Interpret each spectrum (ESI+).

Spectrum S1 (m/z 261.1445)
197.1287/1.000 (C10H17N2O2+ (loss of CH2O2 + H2O))
86.0964/0.594 (C5H12N+)
84.0444/0.463 (C4H6NO+)
243.1338/0.450 (C11H19N2O4+ (loss of H2O))
132.1021/0.432 (C6H14NO2+)
129.0660/0.283 (C5H9N2O2+)
198.1322/0.116
102.0549/0.104 (C4H8NO2+)
244.1373/0.062
225.1232/0.050 (C11H17N2O3+ (loss of 2 H2O))
242.1497/0.048
169.1335/0.035
69.0701/0.034
87.0997/0.031
143.1180/0.030
133.1053/0.026
83.0604/0.025
85.0478/0.020
130.0693/0.017
141.0660/0.017
100.0756/0.011
56.0499/0.011
Assignment: Likely formula C11H20N2O5 ([M+H]+, ion C11H21N2O5+). Class: Carboxylic acids and derivatives. Retention 0.6 min.
Chance of each structure for C11H20N2O5 [M+H]+: glutamylisoleucine, CCC(C)C(NC(=O)C(N)CCC(=O)O)C(=O)O, p=43% | Glu-Leu, CC(C)CC(NC(=O)C(N)CCC(=O)O)C(=O)O, p=3% | gamma-Glu-Ile, CCC(C)C(NC(=O)CCC(N)C(=O)O)C(=O)O, p=3% | other, p=51%

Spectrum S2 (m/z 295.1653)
84.0809/1.000 (C5H10N+)
129.1024/0.625 (C6H13N2O+)
295.1651/0.539 (C15H23N2O4+ (precursor))
120.0810/0.449
130.0865/0.344 (C6H12NO2+)
147.1129/0.208 (C6H15N2O2+)
191.1182/0.191
121.0650/0.165 (C8H9O+)
121.0843/0.094
149.0599/0.092
232.1334/0.092 (C14H18NO2+ (loss of CH5NO2))
86.0964/0.049
70.0654/0.049
259.1439/0.046 (C15H19N2O2+ (loss of 2 H2O))
130.1058/0.045
107.0492/0.045
85.0842/0.045
223.1075/0.045
72.0810/0.042
277.1541/0.041 (C15H21N2O3+ (loss of H2O))
192.1217/0.039
232.1087/0.032
Assignment: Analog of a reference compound (NCCCCC(NC(=O)Cc1ccccc1)C(=O)O); mass difference +30.0106, +CH2O. Formula C15H22N2O4, [M+H]+. Treat the relationship as a lead only. Retention 0.9 min.

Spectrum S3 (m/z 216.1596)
86.0965/1.000 (C5H12N+)
170.1540/0.451 (C10H20NO+ (loss of CH2O2))
154.1227/0.267 (C9H16NO+ (loss of C2H6O2))
172.1334/0.244 (C9H18NO2+ (loss of C2H4O))
137.0599/0.112
216.1594/0.097 (C11H22NO3+ (precursor))
104.0706/0.090 (C4H10NO2+)
183.0656/0.070
143.9566/0.061
109.1013/0.049 (C8H13+)
195.0001/0.041
176.9895/0.037
69.0702/0.034
177.0340/0.032
72.0810/0.032
84.0809/0.029
171.1572/0.028
200.1284/0.028
155.0706/0.028
192.9778/0.027
195.0449/0.027
152.1436/0.022
Assignment: Likely formula C11H21NO3 ([M+H]+, ion C11H22NO3+). Class: Carboxylic acids and derivatives. Retention 1.2 min.

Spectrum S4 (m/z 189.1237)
86.0965/1.000 (C5H12N+)
132.1022/0.990 (C6H14NO2+ (loss of C2H3NO))
143.1181/0.519 (C7H15N2O+ (loss of CH2O2))
72.0811/0.501 (C4H10N+)
129.1025/0.404 (C6H13N2O+ (loss of C2H4O2))
120.0657/0.380 (C4H10NO3+ (loss of C4H7N))
137.0601/0.202
102.0550/0.196 (C4H8NO2+ (loss of C4H9NO))
160.0757/0.164
74.0603/0.160 (C3H8NO+)
105.9630/0.122
115.0392/0.119 (C5H7O3+ (loss of C3H10N2))
189.1237/0.091 (C8H17N2O3+ (precursor))
144.0446/0.080
173.0811/0.077
155.0706/0.077
71.0495/0.075 (C4H7O+)
121.9663/0.073
87.0999/0.072
129.1105/0.066
172.0970/0.061 (C8H14NO3+ (loss of NH3))
144.1022/0.060 (C7H14NO2+ (loss of CH3NO))
Assignment: The ion is C8H17N2O3+. Class: Carboxylic acids and derivatives. Retention 0.7 min.

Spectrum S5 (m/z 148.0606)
84.0445/1.000 (C4H6NO+ (loss of CH2O2 + H2O))
84.0809/0.501
102.0550/0.335 (C4H8NO2+ (loss of CH2O2))
130.0501/0.301 (C5H8NO3+ (loss of H2O))
130.0865/0.214
103.0543/0.103
148.0605/0.074 (C5H10NO4+ (precursor))
56.0499/0.068 (C3H6N+ (loss of C2H4O4))
107.0492/0.052
104.0529/0.047
79.0544/0.046
85.0842/0.043
85.0478/0.038
133.0320/0.035
88.0393/0.032
70.0654/0.024
130.9667/0.024
85.0284/0.023
131.0898/0.021
123.9645/0.017
131.0536/0.016
88.9527/0.016
Assignment: The ion is C5H10NO4+. Retention 0.6 min.

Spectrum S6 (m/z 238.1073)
192.1021/1.000 (C11H14NO2+ (loss of CH2O2))
89.0597/0.688 (C4H9O2+)
193.1339/0.632
132.0810/0.340 (C9H10N+)
238.1069/0.321 (C12H16NO4+ (precursor))
133.0862/0.318 (C6H13O3+)
134.0966/0.294 (C9H12N+)
87.0441/0.163 (C4H7O2+)
221.1285/0.161
197.1286/0.159
115.0391/0.139 (C5H7O3+)
193.1055/0.117
84.0808/0.115 (C5H10N+)
178.0862/0.092 (C10H12NO2+ (loss of C2H4O2))
70.0653/0.091 (C4H8N+)
123.0441/0.091 (C7H7O2+)
192.0659/0.087 (C10H10NO3+ (loss of C2H6O))
129.1025/0.085
176.1072/0.084 (C11H14NO+ (loss of CH2O3))
216.9505/0.081
86.0964/0.077 (C5H12N+)
220.1330/0.065
Assignment: Likely formula C12H15NO4 ([M+H]+, ion C12H16NO4+). Class: Carboxylic acids and derivatives. Retention 1.0 min.
Chance of each structure for C12H15NO4 [M+H]+: 2-[(2-methoxyacetyl)amino]-3-phenylpropanoic acid, COCC(=O)NC(Cc1ccccc1)C(=O)O, p=30% | 2-(2-carboxyethylamino)-3-phenylpropanoic acid, O=C(O)CCNC(Cc1ccccc1)C(=O)O (in silico), p=3% | other, p=67%

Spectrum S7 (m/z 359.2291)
72.0810/1.000 (C4H10N+)
121.0285/0.673 (C7H5O2+)
118.0864/0.648 (C5H12NO2+)
196.1448/0.591 (C10H18N3O+)
86.0965/0.473 (C5H12N+)
197.1289/0.459 (C10H17N2O2+)
129.0660/0.312 (C5H9N2O2+)
341.2178/0.251 (C16H29N4O4+ (loss of H2O))
70.0655/0.210 (C4H8N+)
214.1552/0.183 (C10H20N3O2+)
224.1389/0.158 (C11H18N3O2+)
84.0445/0.148 (C4H6NO+)
171.1128/0.132 (C8H15N2O2+)
84.0808/0.130 (C5H10N+)
83.0605/0.127 (C4H7N2+)
189.1237/0.124 (C8H17N2O3+)
157.0973/0.120 (C7H13N2O2+)
242.1502/0.105 (C11H20N3O3+)
129.1023/0.091 (C6H13N2O+)
225.1237/0.080 (C11H17N2O3+)
270.1803/0.078
342.8298/0.062
Assignment: Likely formula C16H30N4O5 ([M+H]+, ion C16H31N4O5+). Retention 1.8 min.
Chance of each structure for C16H30N4O5 [M+H]+: Gln-Leu-Val, CC(C)CC(NC(=O)C(N)CCC(N)=O)C(=O)NC(C(=O)O)C(C)C, p=12% | Gln-Ile-Val, CCC(C)C(NC(=O)C(N)CCC(N)=O)C(=O)NC(C(=O)O)C(C)C, p=8% | other, p=80%

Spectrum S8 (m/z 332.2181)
187.1443/1.000 (C9H19N2O2+)
86.0965/0.246 (C5H12N+)
215.1393/0.227 (C10H19N2O3+)
101.0711/0.145 (C4H9N2O+)
188.1478/0.117
206.0791/0.066
74.0603/0.065 (C3H8NO+)
143.1181/0.057 (C7H15N2O+)
197.0189/0.053
84.0807/0.047 (C5H10N+)
142.1228/0.042 (C8H16NO+)
120.0809/0.034
72.0809/0.034
130.0865/0.030
129.1023/0.029
70.0655/0.028
216.1423/0.026
84.0445/0.026
56.0499/0.026
197.1283/0.023
227.0823/0.023
236.7902/0.022
Assignment: Likely formula C15H29N3O5 ([M+H]+, ion C15H30N3O5+). Retention 1.9 min.
Chance of each structure for C15H29N3O5 [M+H]+: Thr-Leu-Val, CC(C)CC(NC(=O)C(N)C(C)O)C(=O)NC(C(=O)O)C(C)C, p=16% | Thr-Ile-Val, CCC(C)C(NC(=O)C(N)C(C)O)C(=O)NC(C(=O)O)C(C)C, p=11% | other, p=73%

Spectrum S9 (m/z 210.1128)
210.1127/1.000 (C11H16NO3+ (precursor))
96.0444/0.589 (C5H6NO+)
87.0441/0.173 (C4H7O2+)
192.1024/0.124 (C11H14NO2+ (loss of H2O))
194.0812/0.102 (C10H12NO3+ (loss of CH4))
69.0701/0.085 (C5H9+)
84.0809/0.073 (C5H10N+)
70.0656/0.063 (C4H8N+)
56.9653/0.062
91.8913/0.058
180.1024/0.051 (C10H14NO2+ (loss of CH2O))
175.9829/0.050
160.0901/0.048
126.8536/0.047
86.0964/0.046 (C5H12N+)
109.0651/0.046 (C7H9O+)
107.0492/0.045 (C7H7O+)
121.1012/0.044 (C9H13+ (loss of C2H3NO3))
156.2048/0.044
149.9004/0.040
Assignment: The ion is C11H16NO3+. Retention 1.5 min.

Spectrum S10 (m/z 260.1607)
101.0710/1.000 (C4H9N2O+)
132.1022/0.972 (C6H14NO2+)
86.0965/0.955 (C5H12N+)
129.0660/0.462 (C5H9N2O2+)
242.1498/0.239 (C11H20N3O3+ (loss of H2O))
197.1288/0.233 (C10H17N2O2+ (loss of CH5NO2))
243.1340/0.221 (C11H19N2O4+ (loss of NH3))
183.1130/0.221 (C9H15N2O2+ (loss of C2H7NO2))
84.0445/0.178 (C4H6NO+)
121.0650/0.176 (C8H9O+)
238.9750/0.146
83.0605/0.108 (C4H7N2+)
72.0811/0.089 (C4H10N+)
84.0808/0.071 (C5H10N+)
203.1388/0.069 (C9H19N2O3+ (loss of C2H3NO))
182.1292/0.064 (C9H16N3O+ (loss of C2H6O3))
102.0744/0.056
133.1055/0.051
95.0605/0.047 (C5H7N2+)
87.1000/0.036
244.1374/0.035
214.1444/0.033
Assignment: Likely formula C11H21N3O4 ([M+H]+, ion C11H22N3O4+). Class: Carboxylic acids and derivatives. Retention 0.8 min.

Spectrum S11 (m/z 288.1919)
143.1181/1.000 (C7H15N2O+)
86.0965/0.274 (C5H12N+)
171.1128/0.162 (C8H15N2O2+)
75.0555/0.127 (C2H7N2O+)
72.0810/0.093 (C4H10N+)
118.0864/0.080 (C5H12NO2+)
144.1214/0.075
157.1335/0.059 (C8H17N2O+)
90.9766/0.029
172.1162/0.025
185.1286/0.016
70.0654/0.014
69.0702/0.012
87.0997/0.011
84.0808/0.010
129.1024/0.010
104.0707/0.010
Assignment: Likely formula C13H25N3O4 ([M+H]+, ion C13H26N3O4+). Retention 1.9 min.
Chance of each structure for C13H25N3O4 [M+H]+: Gly-Ile-Val, CCC(C)C(NC(=O)CN)C(=O)NC(C(=O)O)C(C)C, p=23% | Gly-Leu-Val, CC(C)CC(NC(=O)CN)C(=O)NC(C(=O)O)C(C)C, p=7% | other, p=70%

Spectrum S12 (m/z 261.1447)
86.0965/1.000 (C5H12N+)
132.1022/0.873 (C6H14NO2+)
197.1289/0.862 (C10H17N2O2+ (loss of CH2O2 + H2O))
243.1340/0.708 (C11H19N2O4+ (loss of H2O))
84.0445/0.619 (C4H6NO+)
102.0551/0.163 (C4H8NO2+)
129.0661/0.163 (C5H9N2O2+)
84.0809/0.121 (C5H10N+)
101.0712/0.107 (C4H9N2O+)
198.1318/0.098
129.1025/0.082 (C6H13N2O+)
244.1374/0.081
141.0663/0.069 (C6H9N2O2+)
130.0866/0.063 (C6H12NO2+)
72.0811/0.060 (C4H10N+)
130.0503/0.058 (C5H8NO3+)
87.0998/0.057
225.1235/0.054 (C11H17N2O3+ (loss of 2 H2O))
242.1498/0.050
133.1054/0.050
232.0969/0.048
70.0654/0.048 (C4H8N+)
Assignment: Likely formula C11H20N2O5 ([M+H]+, ion C11H21N2O5+). Class: Carboxylic acids and derivatives. Retention 0.8 min.
Chance of each structure for C11H20N2O5 [M+H]+: glutamylisoleucine, CCC(C)C(NC(=O)C(N)CCC(=O)O)C(=O)O, p=43% | Glu-Leu, CC(C)CC(NC(=O)C(N)CCC(=O)O)C(=O)O, p=3% | gamma-Glu-Ile, CCC(C)C(NC(=O)CCC(N)C(=O)O)C(=O)O, p=3% | other, p=51%

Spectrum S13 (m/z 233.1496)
146.1177/1.000 (C7H16NO2+ (loss of C3H5NO2))
86.0964/0.821 (C5H12N+)
173.1286/0.674 (C8H17N2O2+ (loss of C2H4O2))
60.0448/0.406 (C2H6NO+)
130.0500/0.204 (C5H8NO3+)
148.0605/0.200
233.1493/0.150 (C10H21N2O4+ (precursor))
84.0444/0.090 (C4H6NO+)
147.1209/0.086
164.0704/0.078
57.0703/0.073
102.0551/0.067 (C4H8NO2+)
87.0553/0.065 (C3H7N2O+)
128.1074/0.065 (C7H14NO+)
174.1322/0.053
201.1238/0.048 (C9H17N2O3+ (loss of CH4O))
210.9509/0.048
85.0650/0.047
87.0999/0.045
70.0291/0.039
84.9598/0.037
155.1182/0.033 (C8H15N2O+ (loss of C2H6O3))
Assignment: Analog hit: Ser-Ile | CCC(C)C(NC(=O)C(N)CO)C(=O)O | [M+H]+ | delta +14.0157 | +CH2. Ion C10H21N2O4+, neutral C10H20N2O4. Most simply one more CH2 (methylated form or homolog), position undetermined. Treat the relationship as a lead only. Retention 1.7 min.

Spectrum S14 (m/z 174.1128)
156.1020/1.000 (C8H14NO2+ (loss of H2O))
125.0027/0.296
106.9919/0.274
57.0704/0.137 (C4H9+)
90.0549/0.135 (C3H8NO2+ (loss of C5H8O))
87.0442/0.125 (C4H7O2+ (loss of C4H9NO))
86.0964/0.125 (C5H12N+ (loss of C3H4O3))
158.0030/0.125
174.1127/0.120 (C8H16NO3+ (precursor))
100.0757/0.110 (C5H10NO+ (loss of C3H6O2))
71.0493/0.092 (C4H7O+)
157.1054/0.088
139.0756/0.086 (C8H11O2+ (loss of H2O + NH3))
95.0857/0.080 (C7H11+ (loss of CH5NO3))
128.1071/0.078 (C7H14NO+ (loss of CH2O2))
104.0707/0.077 (C4H10NO2+ (loss of C4H6O))
58.0656/0.074 (C3H8N+)
138.0917/0.060 (C8H12NO+ (loss of 2 H2O))
110.0601/0.051 (C6H8NO+ (loss of C2H8O2))
111.0805/0.048 (C7H11O+ (loss of CH5NO2))
110.0963/0.048 (C7H12N+ (loss of CH2O2 + H2O))
69.0703/0.041 (C5H9+)
Assignment: Likely formula C8H15NO3 ([M+H]+, ion C8H16NO3+). Retention 1.9 min.

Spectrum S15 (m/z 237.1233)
166.0863/1.000 (C9H12NO2+ (loss of C3H5NO))
120.0809/0.830 (C8H10N+)
219.1125/0.411 (C12H15N2O2+ (loss of H2O))
220.0578/0.374
237.1233/0.216 (C12H17N2O3+ (precursor))
84.0809/0.185 (C5H10N+)
90.9766/0.178
108.0444/0.148 (C6H6NO+)
221.0559/0.134
167.0897/0.130
213.9230/0.129
148.1121/0.118 (C10H14N+ (loss of C2H3NO3))
227.0223/0.113
86.0965/0.099 (C5H12N+)
191.1179/0.089 (C11H15N2O+ (loss of CH2O2))
133.0861/0.089
87.0440/0.086 (C4H7O2+)
183.9124/0.085
89.0597/0.079
220.1162/0.064
152.0710/0.058 (C8H10NO2+ (loss of C4H7NO))
155.9744/0.057
Assignment: Likely formula C12H16N2O3 ([M+H]+, ion C12H17N2O3+). Class: Carboxylic acids and derivatives. Retention 1.9 min.
Chance of each structure for C12H16N2O3 [M+H]+: beta-Ala-Phe, NCCC(=O)NC(Cc1ccccc1)C(=O)O, p=22% | Ala-phe, CC(N)C(=O)NC(Cc1ccccc1)C(=O)O, p=21% | other, p=57%

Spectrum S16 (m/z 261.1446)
86.0965/1.000 (C5H12N+)
132.1021/0.624 (C6H14NO2+)
84.0445/0.284 (C4H6NO+)
198.1128/0.143 (C10H16NO3+ (loss of CH5NO2))
130.0501/0.137 (C5H8NO3+)
261.1442/0.127 (C11H21N2O5+ (precursor))
244.1178/0.110 (C11H18NO5+ (loss of NH3))
87.0998/0.061
133.1054/0.040
167.0815/0.039
69.0701/0.037
170.1176/0.037 (C9H16NO2+ (loss of C2H5NO3))
183.1130/0.035
72.0810/0.032
195.0767/0.028
244.1328/0.024
102.0550/0.022 (C4H8NO2+)
243.1334/0.020 (C11H19N2O4+ (loss of H2O))
199.1161/0.020
245.1210/0.012
85.0479/0.011
148.0605/0.010
Assignment: Putatively gamma-Glutamylleucine (C11H20N2O5, [M+H]+): CC(C)CC(NC(=O)CCC(N)C(=O)O)C(=O)O Stereochemistry is not determined. Retention 1.0 min.

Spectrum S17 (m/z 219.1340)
60.0448/1.000 (C2H6NO+)
132.1021/0.807 (C6H14NO2+ (loss of C3H5NO2))
86.0965/0.560 (C5H12N+)
173.1286/0.466 (C8H17N2O2+ (loss of CH2O2))
219.1339/0.170 (C9H19N2O4+ (precursor))
201.1236/0.083 (C9H17N2O3+ (loss of H2O))
133.1054/0.052
87.0553/0.050 (C3H7N2O+)
74.0602/0.042
174.1320/0.041
128.1071/0.032 (C7H14NO+ (loss of C2H5NO3))
87.0998/0.031
61.0481/0.023
175.0866/0.012
160.0756/0.012
72.0810/0.011 (C4H10N+)
172.0966/0.010 (C8H14NO3+ (loss of CH5NO))
Assignment: Level 2: Serylleucine | C9H18N2O4 | [M+H]+ | CC(C)CC(NC(=O)C(N)CO)C(=O)O No standard was run, so an isomer is possible. Retention 0.6 min.

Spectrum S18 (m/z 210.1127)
210.1126/1.000 (C11H16NO3+ (precursor))
96.0444/0.372 (C5H6NO+)
69.0701/0.046 (C5H9+)
73.0287/0.034 (C3H5O2+)
97.0478/0.022
73.0650/0.019 (C4H9O+)
87.0440/0.013
192.1019/0.011
138.0276/0.007
89.0598/0.006
97.0649/0.006
196.9270/0.006
59.0496/0.006
86.0965/0.006
151.0393/0.006
95.0607/0.005
Assignment: Ion formula probably C11H16NO3+. Retention 1.6 min.

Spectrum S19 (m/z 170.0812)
170.0812/1.000 (C8H12NO3+ (precursor))
124.0759/0.712 (C7H10NO+ (loss of CH2O2))
110.0602/0.668 (C6H8NO+ (loss of C2H4O2))
152.0707/0.396 (C8H10NO2+ (loss of H2O))
123.0442/0.207 (C7H7O2+ (loss of CH5NO))
130.9667/0.128
148.9772/0.109
96.0808/0.097 (C6H10N+ (loss of C2H2O3))
81.0701/0.080 (C6H9+ (loss of C2H3NO3))
88.9526/0.064
111.0442/0.063 (C6H7O2+ (loss of C2H5NO))
107.0493/0.062 (C7H7O+ (loss of CH5NO2))
124.0475/0.061
125.0792/0.059
109.0648/0.049 (C7H9O+ (loss of CH3NO2))
134.0602/0.049 (C8H8NO+ (loss of 2 H2O))
97.0648/0.048 (C6H9O+ (loss of C2H3NO2))
79.0544/0.048 (C6H7+ (loss of C2H5NO3))
89.0710/0.045
111.0634/0.044
153.0741/0.043
72.0446/0.034 (C3H6NO+ (loss of C5H6O2))
Assignment: Likely formula C8H11NO3 ([M+H]+, ion C8H12NO3+). Retention 0.9 min.

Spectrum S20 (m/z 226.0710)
226.0710/1.000 (C10H12NO5+ (precursor))
180.0657/0.948 (C9H10NO3+ (loss of CH2O2))
70.0654/0.551 (C4H8N+)
182.0814/0.365 (C9H12NO3+ (loss of CO2))
152.0707/0.364 (C8H10NO2+ (loss of C2H2O3))
136.0760/0.295 (C8H10NO+ (loss of C2H2O4))
208.0607/0.192 (C10H10NO4+ (loss of H2O))
203.0231/0.136
139.0029/0.103
90.9767/0.093
181.0689/0.093
162.0550/0.081 (C9H8NO2+ (loss of CH2O2 + H2O))
185.0123/0.076
181.0974/0.071
140.0709/0.068 (C7H10NO2+ (loss of C3H2O3))
163.0866/0.058
209.0922/0.056
154.0863/0.049 (C8H12NO2+ (loss of C2O3))
84.0809/0.048
164.0707/0.046 (C9H10NO2+ (loss of CH2O3))
163.9400/0.042
180.1018/0.041
Assignment: Likely formula C10H11NO5 ([M+H]+, ion C10H12NO5+). Retention 0.9 min.

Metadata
Species: Homo sapiens
Mass spectrometer: Q Exactive
Study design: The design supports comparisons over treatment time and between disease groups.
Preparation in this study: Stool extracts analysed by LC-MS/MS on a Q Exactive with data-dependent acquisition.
Material: feces
Clinical group: Crohn's disease
Time: week 2
Project: Untargeted Metabolomics Samples UCSD
Keywords: untargeted metabolomics, LCMS
